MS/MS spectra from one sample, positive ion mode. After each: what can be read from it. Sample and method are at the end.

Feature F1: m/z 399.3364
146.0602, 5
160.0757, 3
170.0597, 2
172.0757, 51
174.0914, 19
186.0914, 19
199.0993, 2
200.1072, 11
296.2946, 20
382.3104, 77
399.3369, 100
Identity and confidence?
Likely formula C26H42N2O ([M+H]+, ion C26H43N2O+). (p = 0.79). Elutes at 14.9 min.
Peak assignments: 399.3369 = C26H43N2O+ precursor; 382.3104 = C26H40NO+ (NH3 lost); 296.2946 = C19H38NO+ (C7H5N lost); 200.1072 = C13H14NO+ (C13H29N lost); 186.0914 = C12H12NO+; 174.0914 = C11H12NO+; 172.0757 = C11H10NO+; 160.0757 = C10H10NO+; 146.0602 = C9H8NO+

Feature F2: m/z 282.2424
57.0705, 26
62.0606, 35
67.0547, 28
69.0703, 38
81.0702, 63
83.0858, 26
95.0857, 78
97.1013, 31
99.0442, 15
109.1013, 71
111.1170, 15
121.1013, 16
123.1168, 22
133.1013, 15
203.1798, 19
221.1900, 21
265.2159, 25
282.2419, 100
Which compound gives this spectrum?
Fragments are those of a N-acylethanolamine. Mass fits NAE 15:2, C17H31NO2, as [M+H]+. Double-bond position and branching are not determined. Elutes at 14.9 min.
Peak assignments: 282.2419 = C17H32NO2+ precursor; 265.2159 = C17H29O2+ (NH3 lost); 221.1900 = C15H25O+ (C2H7NO lost); 203.1798 = C15H23+ (C2H9NO2 lost); 133.1013 = C10H13+ (C7H19NO2 lost); 123.1168 = C9H15+ (C8H17NO2 lost); 121.1013 = C9H13+ (C8H19NO2 lost); 111.1170 = C8H15+ (C9H17NO2 lost); 109.1013 = C8H13+ (C9H19NO2 lost); 99.0442 = C5H7O2+ (C12H25N lost); 97.1013 = C7H13+ (C10H19NO2 lost); 95.0857 = C7H11+ (C10H21NO2 lost); 83.0858 = C6H11+ (C11H21NO2 lost); 81.0702 = C6H9+; 69.0703 = C5H9+; 67.0547 = C5H7+; 62.0606 = C2H8NO+; 57.0705 = C4H9+

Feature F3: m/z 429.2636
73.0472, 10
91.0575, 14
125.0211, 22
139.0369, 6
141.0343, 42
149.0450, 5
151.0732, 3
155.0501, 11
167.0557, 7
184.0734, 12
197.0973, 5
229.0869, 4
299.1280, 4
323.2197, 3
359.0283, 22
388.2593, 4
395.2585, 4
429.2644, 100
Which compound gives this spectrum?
Not annotated. Elutes at 15.0 min.

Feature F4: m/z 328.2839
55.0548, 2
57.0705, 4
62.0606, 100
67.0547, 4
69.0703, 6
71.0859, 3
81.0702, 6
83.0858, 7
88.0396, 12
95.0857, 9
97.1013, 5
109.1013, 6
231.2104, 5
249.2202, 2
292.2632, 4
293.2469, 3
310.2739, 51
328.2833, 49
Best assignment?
The ion is C19H38NO3+. Likely class: Organonitrogen compounds. (p = 1.00). Elutes at 15.0 min.
Peak assignments: 328.2833 = C19H38NO3+ precursor; 310.2739 = C19H36NO2+ (H2O lost); 292.2632 = C19H34NO+ (2 H2O lost); 231.2104 = C17H27+ (C2H11NO3 lost); 109.1013 = C8H13+; 97.1013 = C7H13+; 95.0857 = C7H11+; 88.0396 = C3H6NO2+; 83.0858 = C6H11+; 81.0702 = C6H9+; 69.0703 = C5H9+; 67.0547 = C5H7+; 62.0606 = C2H8NO+; 57.0705 = C4H9+

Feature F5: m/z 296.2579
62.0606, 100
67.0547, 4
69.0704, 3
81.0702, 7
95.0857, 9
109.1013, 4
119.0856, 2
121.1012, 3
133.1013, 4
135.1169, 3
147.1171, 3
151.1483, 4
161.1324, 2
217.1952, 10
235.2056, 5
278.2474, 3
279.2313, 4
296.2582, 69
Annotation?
Fragments are those of a N-acylethanolamine. Mass fits NAE 16:2, C18H33NO2, as [M+H]+. Elutes at 15.0 min.
Peak assignments: 296.2582 = C18H34NO2+ precursor; 235.2056 = C16H27O+ (C2H7NO lost); 217.1952 = C16H25+ (C2H9NO2 lost); 133.1013 = C10H13+ (C8H21NO2 lost); 95.0857 = C7H11+; 81.0702 = C6H9+; 67.0547 = C5H7+; 62.0606 = C2H8NO+

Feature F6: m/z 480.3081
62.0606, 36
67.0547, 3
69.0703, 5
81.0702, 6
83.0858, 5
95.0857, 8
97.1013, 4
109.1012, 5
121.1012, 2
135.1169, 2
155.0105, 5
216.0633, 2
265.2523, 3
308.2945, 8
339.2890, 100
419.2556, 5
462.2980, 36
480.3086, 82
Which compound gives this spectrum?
LPE 18:1, C23H46NO7P, [M+H]+; lysophosphatidylethanolamine by its class-specific fragments. Elutes at 15.0 min.
Peak assignments: 480.3086 = C23H47NO7P+ precursor; 462.2980 = C23H45NO6P+ (H2O lost); 419.2556 = C21H40O6P+ (C2H7NO lost); 339.2890 = C21H39O3+ (C2H8NO4P lost); 308.2945 = C20H38NO+ (C3H9O6P lost); 155.0105 = C3H8O5P+; 109.1012 = C8H13+; 97.1013 = C7H13+; 95.0857 = C7H11+; 83.0858 = C6H11+; 81.0702 = C6H9+; 69.0703 = C5H9+; 62.0606 = C2H8NO+

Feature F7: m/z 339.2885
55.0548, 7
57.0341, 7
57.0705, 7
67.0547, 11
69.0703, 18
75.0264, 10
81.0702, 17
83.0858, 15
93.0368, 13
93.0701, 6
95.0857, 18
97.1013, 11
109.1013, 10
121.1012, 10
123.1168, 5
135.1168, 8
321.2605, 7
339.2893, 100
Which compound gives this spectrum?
The ion is C21H39O3+. Likely class: Glycerolipids. Possibly formed in the source. (p = 1.00). Elutes at 15.1 min.
Peak assignments: 339.2893 = C21H39O3+ precursor; 135.1168 = C10H15+; 123.1168 = C9H15+; 121.1012 = C9H13+; 109.1013 = C8H13+; 97.1013 = C7H13+; 95.0857 = C7H11+; 93.0701 = C7H9+; 83.0858 = C6H11+; 81.0702 = C6H9+; 69.0703 = C5H9+; 67.0547 = C5H7+; 57.0705 = C4H9+; 57.0341 = C3H5O+; 55.0548 = C4H7+

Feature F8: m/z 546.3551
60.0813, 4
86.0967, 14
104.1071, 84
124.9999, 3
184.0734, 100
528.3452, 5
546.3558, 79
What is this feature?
Level 3: LPC 20:3 | C28H52NO7P | [M+H]+. Elutes at 15.2 min.
Peak assignments: 546.3558 = C28H53NO7P+ precursor; 528.3452 = C28H51NO6P+ (H2O lost); 184.0734 = C5H15NO4P+; 104.1071 = C5H14NO+; 86.0967 = C5H12N+

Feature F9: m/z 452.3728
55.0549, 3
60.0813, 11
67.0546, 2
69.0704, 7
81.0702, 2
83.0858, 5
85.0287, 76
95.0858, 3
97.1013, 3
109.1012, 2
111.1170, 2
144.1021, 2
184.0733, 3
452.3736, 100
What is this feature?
The ion is C27H50NO4+. Likely class: Fatty Acyls. (p = 1.00). Elutes at 15.2 min.
Peak assignments: 452.3736 = C27H50NO4+ precursor; 97.1013 = C7H13+; 85.0287 = C4H5O2+; 83.0858 = C6H11+; 69.0704 = C5H9+; 60.0813 = C3H10N+; 55.0549 = C4H7+

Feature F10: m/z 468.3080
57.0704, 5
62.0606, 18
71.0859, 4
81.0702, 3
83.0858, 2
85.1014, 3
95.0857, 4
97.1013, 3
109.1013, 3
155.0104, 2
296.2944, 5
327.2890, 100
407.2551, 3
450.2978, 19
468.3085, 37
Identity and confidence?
LPE 17:0, C22H46NO7P, [M+H]+; lysophosphatidylethanolamine by its class-specific fragments. Elutes at 15.2 min.
Peak assignments: 468.3085 = C22H47NO7P+ precursor; 450.2978 = C22H45NO6P+ (H2O lost); 327.2890 = C20H39O3+ (C2H8NO4P lost); 296.2944 = C19H38NO+ (C3H9O6P lost); 95.0857 = C7H11+; 71.0859 = C5H11+; 62.0606 = C2H8NO+; 57.0704 = C4H9+

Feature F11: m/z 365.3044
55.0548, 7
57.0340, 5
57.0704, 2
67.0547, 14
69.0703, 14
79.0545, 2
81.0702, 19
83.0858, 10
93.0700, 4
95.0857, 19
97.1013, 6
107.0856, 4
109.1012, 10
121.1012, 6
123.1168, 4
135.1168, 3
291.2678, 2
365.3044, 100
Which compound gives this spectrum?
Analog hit: MG 16:1 | [M+H-H2O]+ | delta +54.0470 | +C4H6. Ion formula C23H41O3+. Treat the relationship as a lead only. Elutes at 15.2 min.
Peak assignments: 365.3044 = C23H41O3+ precursor; 291.2678 = C20H35O+ (C3H6O2 lost); 135.1168 = C10H15+; 123.1168 = C9H15+; 121.1012 = C9H13+; 109.1012 = C8H13+; 107.0856 = C8H11+; 97.1013 = C7H13+; 95.0857 = C7H11+; 93.0700 = C7H9+; 83.0858 = C6H11+; 81.0702 = C6H9+; 79.0545 = C6H7+; 69.0703 = C5H9+; 67.0547 = C5H7+; 57.0704 = C4H9+; 57.0340 = C3H5O+; 55.0548 = C4H7+

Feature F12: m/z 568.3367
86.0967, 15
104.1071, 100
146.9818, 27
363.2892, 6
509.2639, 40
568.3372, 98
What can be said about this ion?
Likely formula C28H52NO7P ([M+Na]+, ion C28H52NNaO7P+). Likely class: Glycerophospholipids. (p = 0.94). Elutes at 15.2 min.
Peak assignments: 568.3372 = C28H52NNaO7P+ precursor; 509.2639 = C25H43NaO7P+ (C3H9N lost); 363.2892 = C23H39O3+; 146.9818 = C2H5NaO4P+; 104.1071 = C5H14NO+; 86.0967 = C5H12N+

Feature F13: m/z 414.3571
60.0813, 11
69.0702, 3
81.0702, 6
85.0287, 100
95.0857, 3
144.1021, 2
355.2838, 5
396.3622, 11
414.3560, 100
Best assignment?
CAR 17:0, C24H47NO4, [M+H]+; acylcarnitine by its class-specific fragments. Elutes at 15.2 min.
Peak assignments: 414.3560 = C24H48NO4+ precursor; 355.2838 = C21H39O4+ (C3H9N lost); 85.0287 = C4H5O2+; 81.0702 = C6H9+; 60.0813 = C3H10N+

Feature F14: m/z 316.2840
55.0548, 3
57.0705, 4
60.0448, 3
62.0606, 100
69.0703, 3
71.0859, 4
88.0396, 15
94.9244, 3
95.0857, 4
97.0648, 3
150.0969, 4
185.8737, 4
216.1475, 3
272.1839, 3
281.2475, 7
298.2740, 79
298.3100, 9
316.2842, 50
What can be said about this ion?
Likely formula C18H37NO3 ([M+H]+, ion C18H38NO3+). (p = 0.71). Elutes at 15.2 min.
Peak assignments: 316.2842 = C18H38NO3+ precursor; 298.2740 = C18H36NO2+ (H2O lost); 281.2475 = C18H33O2+ (H2O + NH3 lost); 88.0396 = C3H6NO2+; 62.0606 = C2H8NO+; 57.0705 = C4H9+

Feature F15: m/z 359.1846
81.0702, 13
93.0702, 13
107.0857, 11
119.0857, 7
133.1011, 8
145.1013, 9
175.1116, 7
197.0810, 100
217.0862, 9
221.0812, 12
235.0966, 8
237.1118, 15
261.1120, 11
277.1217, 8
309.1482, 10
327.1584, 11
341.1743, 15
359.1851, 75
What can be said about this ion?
Tentative composition C21H27O5+. (p = 0.88). Elutes at 15.3 min.
Peak assignments: 359.1851 = C21H27O5+ precursor; 341.1743 = C21H25O4+ (H2O lost); 327.1584 = C20H23O4+ (CH4O lost); 309.1482 = C20H21O3+ (CH6O2 lost); 277.1217 = C19H17O2+ (C2H10O3 lost); 261.1120 = C15H17O4+ (C6H10O lost); 237.1118 = C13H17O4+ (C8H10O lost); 235.0966 = C13H15O4+ (C8H12O lost); 221.0812 = C12H13O4+ (C9H14O lost); 217.0862 = C13H13O3+ (C8H14O2 lost); 197.0810 = C10H13O4+ (C11H14O lost); 175.1116 = C12H15O+ (C9H12O4 lost); 145.1013 = C11H13+; 133.1011 = C10H13+; 119.0857 = C9H11+; 107.0857 = C8H11+; 93.0702 = C7H9+; 81.0702 = C6H9+

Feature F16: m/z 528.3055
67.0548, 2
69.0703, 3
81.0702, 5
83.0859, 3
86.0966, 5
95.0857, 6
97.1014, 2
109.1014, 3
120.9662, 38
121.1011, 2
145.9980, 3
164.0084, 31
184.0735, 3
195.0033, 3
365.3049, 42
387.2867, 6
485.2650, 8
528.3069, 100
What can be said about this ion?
The ion is C25H48NNaO7P+. Likely class: Glycerophospholipids. (p = 1.00). Elutes at 15.3 min.
Peak assignments: 528.3069 = C25H48NNaO7P+ precursor; 485.2650 = C23H43NaO7P+ (C2H5N lost); 387.2867 = C23H40NaO3+ (C2H8NO4P lost); 365.3049 = C23H41O3+ (C2H7NNaO4P lost); 195.0033 = C3H9NaO6P+; 164.0084 = C2H8NNaO4P+; 145.9980 = C2H6NNaO3P+; 121.1011 = C9H13+; 109.1014 = C8H13+; 97.1014 = C7H13+; 95.0857 = C7H11+; 86.0966 = C5H12N+; 83.0859 = C6H11+; 81.0702 = C6H9+; 69.0703 = C5H9+; 67.0548 = C5H7+

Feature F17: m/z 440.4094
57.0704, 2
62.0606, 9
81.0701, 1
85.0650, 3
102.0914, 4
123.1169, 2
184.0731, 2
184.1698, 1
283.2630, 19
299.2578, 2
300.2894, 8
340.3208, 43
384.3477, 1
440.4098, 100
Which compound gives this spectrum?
Likely formula C27H53NO3 ([M+H]+, ion C27H54NO3+). Likely class: Fatty Acyls. (p = 0.98). Elutes at 15.3 min.
Peak assignments: 440.4098 = C27H54NO3+ precursor; 340.3208 = C21H42NO2+ (C6H12O lost); 300.2894 = C18H38NO2+ (C9H16O lost); 299.2578 = C18H35O3+ (C9H19N lost); 283.2630 = C18H35O2+ (C9H19NO lost); 123.1169 = C9H15+; 102.0914 = C5H12NO+; 85.0650 = C5H9O+; 62.0606 = C2H8NO+; 57.0704 = C4H9+
Structure candidates for C27H53NO3 [M+H]+, most likely first: CCCCCCCCCCCCCCCC(=O)OCCN1C(C)(C)CC(O)CC1(C)C (in silico): 20%; something else: 80%

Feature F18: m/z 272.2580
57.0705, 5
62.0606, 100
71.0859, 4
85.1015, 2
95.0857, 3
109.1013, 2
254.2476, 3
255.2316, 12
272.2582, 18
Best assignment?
Level 3: NAE 14:0 | C16H33NO2 | [M+H]+. Branching and the place of the chain on the backbone are not determined. Elutes at 15.3 min.
Peak assignments: 272.2582 = C16H34NO2+ precursor; 255.2316 = C16H31O2+ (NH3 lost); 62.0606 = C2H8NO+; 57.0705 = C4H9+

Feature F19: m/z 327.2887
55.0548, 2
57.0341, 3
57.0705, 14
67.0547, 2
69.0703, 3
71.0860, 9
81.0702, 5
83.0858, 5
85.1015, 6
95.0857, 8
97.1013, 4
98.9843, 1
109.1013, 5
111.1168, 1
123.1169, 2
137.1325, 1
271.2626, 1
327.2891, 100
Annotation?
The ion is C20H39O3+. Likely class: Glycerolipids. (p = 1.00). Elutes at 15.4 min.
Peak assignments: 327.2891 = C20H39O3+ precursor; 271.2626 = C17H35O2+ (C3H4O lost); 137.1325 = C10H17+ (C10H22O3 lost); 123.1169 = C9H15+; 111.1168 = C8H15+; 109.1013 = C8H13+; 97.1013 = C7H13+; 95.0857 = C7H11+; 85.1015 = C6H13+; 83.0858 = C6H11+; 81.0702 = C6H9+; 71.0860 = C5H11+; 69.0703 = C5H9+; 67.0547 = C5H7+; 57.0705 = C4H9+; 57.0341 = C3H5O+; 55.0548 = C4H7+

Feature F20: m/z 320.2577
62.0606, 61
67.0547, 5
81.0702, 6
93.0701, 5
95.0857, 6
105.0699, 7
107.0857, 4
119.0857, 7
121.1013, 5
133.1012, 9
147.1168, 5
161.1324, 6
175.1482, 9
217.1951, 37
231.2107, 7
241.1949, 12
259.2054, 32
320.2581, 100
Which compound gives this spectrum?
Fragments are those of a N-acylethanolamine. Mass fits NAE 18:4, C20H33NO2, as [M+H]+. Elutes at 15.4 min.
Peak assignments: 320.2581 = C20H34NO2+ precursor; 259.2054 = C18H27O+ (C2H7NO lost); 241.1949 = C18H25+ (C2H9NO2 lost); 231.2107 = C17H27+ (C3H7NO2 lost); 217.1951 = C16H25+ (C4H9NO2 lost); 175.1482 = C13H19+ (C7H15NO2 lost); 161.1324 = C12H17+ (C8H17NO2 lost); 147.1168 = C11H15+ (C9H19NO2 lost); 133.1012 = C10H13+ (C10H21NO2 lost); 121.1013 = C9H13+ (C11H21NO2 lost); 119.0857 = C9H11+; 107.0857 = C8H11+; 105.0699 = C8H9+; 95.0857 = C7H11+; 93.0701 = C7H9+; 81.0702 = C6H9+; 67.0547 = C5H7+; 62.0606 = C2H8NO+

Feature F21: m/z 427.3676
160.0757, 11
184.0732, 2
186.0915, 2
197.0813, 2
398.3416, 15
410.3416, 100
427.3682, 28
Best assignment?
Likely formula C28H46N2O ([M+H]+, ion C28H47N2O+). (p = 0.88). Elutes at 15.4 min.
Peak assignments: 427.3682 = C28H47N2O+ precursor; 410.3416 = C28H44NO+ (NH3 lost); 398.3416 = C27H44NO+ (CH3N lost); 160.0757 = C10H10NO+
Structure candidates for C28H46N2O [M+H]+, most likely first: CCCCCCCCCCCCCCCCCC1NCCc2c1[nH]c1ccc(O)cc21 (in silico): 17%; something else: 83%

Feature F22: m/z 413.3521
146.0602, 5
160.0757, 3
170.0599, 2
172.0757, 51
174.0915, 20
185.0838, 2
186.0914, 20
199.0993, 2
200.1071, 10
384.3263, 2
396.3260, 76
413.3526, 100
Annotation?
The ion is C27H45N2O+. (p = 0.96). Elutes at 15.5 min.
Peak assignments: 413.3526 = C27H45N2O+ precursor; 396.3260 = C27H42NO+ (NH3 lost); 200.1071 = C13H14NO+; 186.0914 = C12H12NO+; 174.0915 = C11H12NO+; 172.0757 = C11H10NO+; 160.0757 = C10H10NO+; 146.0602 = C9H8NO+

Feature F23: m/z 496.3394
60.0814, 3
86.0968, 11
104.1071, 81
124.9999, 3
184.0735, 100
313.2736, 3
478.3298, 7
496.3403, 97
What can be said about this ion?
lysophosphatidylcholine; LPC 16:0; C24H50NO7P; [M+H]+. Elutes at 15.5 min.
Peak assignments: 496.3403 = C24H51NO7P+ precursor; 478.3298 = C24H49NO6P+ (H2O lost); 184.0735 = C5H15NO4P+; 104.1071 = C5H14NO+; 86.0968 = C5H12N+

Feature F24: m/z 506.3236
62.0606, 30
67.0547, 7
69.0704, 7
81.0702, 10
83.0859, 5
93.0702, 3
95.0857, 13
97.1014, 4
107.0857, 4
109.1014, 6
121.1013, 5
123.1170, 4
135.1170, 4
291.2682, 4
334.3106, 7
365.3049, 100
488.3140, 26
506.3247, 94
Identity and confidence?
LPE 20:2, C25H48NO7P, [M+H]+; lysophosphatidylethanolamine by its class-specific fragments. Elutes at 15.5 min.
Peak assignments: 506.3247 = C25H49NO7P+ precursor; 488.3140 = C25H47NO6P+ (H2O lost); 365.3049 = C23H41O3+ (C2H8NO4P lost); 334.3106 = C22H40NO+ (C3H9O6P lost); 291.2682 = C20H35O+; 135.1170 = C10H15+; 121.1013 = C9H13+; 109.1014 = C8H13+; 107.0857 = C8H11+; 97.1014 = C7H13+; 95.0857 = C7H11+; 83.0859 = C6H11+; 81.0702 = C6H9+; 69.0704 = C5H9+; 67.0547 = C5H7+; 62.0606 = C2H8NO+

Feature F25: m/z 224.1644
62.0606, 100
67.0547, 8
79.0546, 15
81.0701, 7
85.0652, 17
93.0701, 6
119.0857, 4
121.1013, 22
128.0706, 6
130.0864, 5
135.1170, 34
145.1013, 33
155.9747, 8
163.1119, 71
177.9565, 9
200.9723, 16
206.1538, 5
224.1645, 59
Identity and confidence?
The ion is C13H22NO2+. (p = 0.99). Elutes at 15.6 min.
Peak assignments: 224.1645 = C13H22NO2+ precursor; 206.1538 = C13H20NO+ (H2O lost); 163.1119 = C11H15O+ (C2H7NO lost); 145.1013 = C11H13+ (C2H9NO2 lost); 135.1170 = C10H15+ (C3H7NO2 lost); 130.0864 = C6H12NO2+ (C7H10 lost); 128.0706 = C6H10NO2+ (C7H12 lost); 121.1013 = C9H13+ (C4H9NO2 lost); 119.0857 = C9H11+ (C4H11NO2 lost); 93.0701 = C7H9+ (C6H13NO2 lost); 85.0652 = C5H9O+ (C8H13NO lost); 81.0701 = C6H9+ (C7H13NO2 lost); 79.0546 = C6H7+ (C7H15NO2 lost); 67.0547 = C5H7+ (C8H15NO2 lost); 62.0606 = C2H8NO+ (C11H14O lost)

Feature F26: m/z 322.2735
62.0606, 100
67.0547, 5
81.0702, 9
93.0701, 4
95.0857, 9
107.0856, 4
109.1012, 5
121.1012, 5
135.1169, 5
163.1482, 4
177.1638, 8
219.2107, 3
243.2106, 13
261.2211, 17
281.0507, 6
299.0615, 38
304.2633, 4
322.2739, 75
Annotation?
Lipid: NAE 18:3 (C20H35NO2, [M+H]+). The chain is known only by its carbons and double bonds. Elutes at 15.6 min.
Peak assignments: 322.2739 = C20H36NO2+ precursor; 261.2211 = C18H29O+ (C2H7NO lost); 243.2106 = C18H27+ (C2H9NO2 lost); 177.1638 = C13H21+ (C7H15NO2 lost); 163.1482 = C12H19+ (C8H17NO2 lost); 135.1169 = C10H15+ (C10H21NO2 lost); 121.1012 = C9H13+; 109.1012 = C8H13+; 107.0856 = C8H11+; 95.0857 = C7H11+; 93.0701 = C7H9+; 81.0702 = C6H9+; 67.0547 = C5H7+; 62.0606 = C2H8NO+

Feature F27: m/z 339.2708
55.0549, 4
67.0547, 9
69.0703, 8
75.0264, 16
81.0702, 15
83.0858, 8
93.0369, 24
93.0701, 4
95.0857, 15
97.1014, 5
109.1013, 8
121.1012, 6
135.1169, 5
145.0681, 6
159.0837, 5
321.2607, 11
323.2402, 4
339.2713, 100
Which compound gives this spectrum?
Level 4: C21H39OS+. Elutes at 15.7 min.
Peak assignments: 339.2713 = C21H39OS+ precursor; 323.2402 = C20H35OS+ (CH4 lost); 321.2607 = C21H37S+ (H2O lost); 159.0837 = C8H15OS+ (C13H24 lost); 145.0681 = C7H13OS+ (C14H26 lost); 135.1169 = C10H15+; 121.1012 = C9H13+; 109.1013 = C8H13+; 97.1014 = C7H13+; 95.0857 = C7H11+; 93.0701 = C7H9+; 93.0369 = C3H9OS+; 83.0858 = C6H11+; 81.0702 = C6H9+; 75.0264 = C3H7S+; 69.0703 = C5H9+; 67.0547 = C5H7+; 55.0549 = C4H7+

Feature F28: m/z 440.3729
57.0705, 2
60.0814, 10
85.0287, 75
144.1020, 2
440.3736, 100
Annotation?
Lipid: CAR 19:1 (C26H49NO4, [M+H]+). Elutes at 15.7 min.
Peak assignments: 440.3736 = C26H50NO4+ precursor; 85.0287 = C4H5O2+; 60.0814 = C3H10N+

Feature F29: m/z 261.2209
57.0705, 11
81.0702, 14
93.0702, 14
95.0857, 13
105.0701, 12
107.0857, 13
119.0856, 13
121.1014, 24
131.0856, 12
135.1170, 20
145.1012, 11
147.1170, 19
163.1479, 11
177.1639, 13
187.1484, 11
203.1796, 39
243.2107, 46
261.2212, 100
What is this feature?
The ion is C18H29O+. Likely class: Fatty Acyls. (p = 1.00). Elutes at 15.8 min.
Peak assignments: 261.2212 = C18H29O+ precursor; 243.2107 = C18H27+ (H2O lost); 203.1796 = C15H23+ (C3H6O lost); 187.1484 = C14H19+ (C4H10O lost); 177.1639 = C13H21+ (C5H8O lost); 163.1479 = C12H19+ (C6H10O lost); 147.1170 = C11H15+ (C7H14O lost); 145.1012 = C11H13+ (C7H16O lost); 135.1170 = C10H15+ (C8H14O lost); 131.0856 = C10H11+ (C8H18O lost); 121.1014 = C9H13+ (C9H16O lost); 119.0856 = C9H11+ (C9H18O lost); 107.0857 = C8H11+ (C10H18O lost); 105.0701 = C8H9+ (C10H20O lost); 95.0857 = C7H11+ (C11H18O lost); 93.0702 = C7H9+ (C11H20O lost); 81.0702 = C6H9+ (C12H20O lost); 57.0705 = C4H9+

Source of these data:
Organism or sample type: Caenorhabditis elegans
Mass spectrometer: Q Exactive HF
Method: positive mode, MS2 top10
Strain: N2 (wild type)
Material: worm body (endo-metabolome)
Genotype: wild type
Study: Serotonin biosynthesis and metabolism in C. elegans
